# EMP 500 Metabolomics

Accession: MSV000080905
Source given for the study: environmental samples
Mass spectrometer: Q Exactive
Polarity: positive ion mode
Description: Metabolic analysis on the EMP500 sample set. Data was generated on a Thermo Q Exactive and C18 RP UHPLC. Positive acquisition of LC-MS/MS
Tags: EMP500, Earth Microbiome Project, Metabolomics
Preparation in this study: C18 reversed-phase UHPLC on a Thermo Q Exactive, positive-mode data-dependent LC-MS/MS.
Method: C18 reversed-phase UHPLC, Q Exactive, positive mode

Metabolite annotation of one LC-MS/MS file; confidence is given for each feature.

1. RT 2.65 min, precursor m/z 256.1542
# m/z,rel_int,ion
81.0701,34,C6H9+
85.0286,36,C4H5O2+
93.0702,21,C7H9+
95.0857,43,C7H11+
97.0650,36,C6H9O+
107.0857,32,C8H11+
109.1014,23,C8H13+
111.0807,25,C7H11O+
119.0858,27,C9H11+
121.1016,21,
125.0964,71,C8H13O+
133.1012,26,C10H13+
137.0965,67,C9H13O+
155.1073,24,C9H15O2+
161.0964,31,C11H13O+ (C2H9NO3 lost)
164.1437,31,C11H18N+ (C2H4O4 lost)
179.1067,52,C11H15O2+ (C2H7NO2 lost)
193.1221,21,C12H17O2+ (CH5NO2 lost)
197.1166,26,C11H17O3+ (C2H5NO lost)
203.1073,22,C13H15O2+ (2 H2O + NH3 lost)
221.1177,59,C13H17O3+ (H2O + NH3 lost)
239.1284,100,C13H19O4+ (NH3 lost)
What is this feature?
Ion formula C13H22NO4+; adduct and structure open.

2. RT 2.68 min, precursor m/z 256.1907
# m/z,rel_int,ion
67.0546,37,C5H7+
70.0656,75,C4H8N+
81.0702,73,C6H9+
91.0545,34,C7H7+
93.0697,43,C7H9+
95.0857,71,C7H11+
99.0442,100,C5H7O2+
102.0914,35,C5H12NO+
107.0855,38,C8H11+
109.0649,31,C7H9O+
109.1012,52,C8H13+
111.0806,38,C7H11O+
119.0858,36,C9H11+
121.1014,33,
123.1169,44,C9H15+
133.1014,39,C10H13+
161.0964,36,C11H13O+ (C3H13NO2 lost)
167.0858,90,
179.1069,32,C11H15O2+ (C3H11NO lost)
196.1695,65,C12H22NO+ (C2H4O2 lost)
238.1801,41,C14H24NO2+ (H2O lost)
256.1896,64,precursor
What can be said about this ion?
Ion formula C14H26NO3+; adduct and structure open.

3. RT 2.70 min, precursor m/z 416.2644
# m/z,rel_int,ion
67.0546,44,C5H7+
69.0703,49,C5H9+
71.0495,41,C4H7O+
72.0810,39,
79.0546,46,C6H7+
81.0701,58,C6H9+
86.0966,100,
91.0543,41,C7H7+
93.0700,64,C7H9+
95.0494,51,C6H7O+
95.0855,51,C7H11+
97.0650,91,C6H9O+
105.0700,58,C8H9+
109.0649,74,C7H9O+
119.0856,42,C9H11+
123.0807,57,C8H11O+
131.0858,48,C10H11+
137.0600,47,C8H9O2+
147.0811,39,C10H11O+
149.0966,42,C10H13O+
151.0756,43,C9H11O2+
256.1906,57,C14H26NO3+
Which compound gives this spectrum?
Ion formula C21H38NO7+; adduct and structure open.
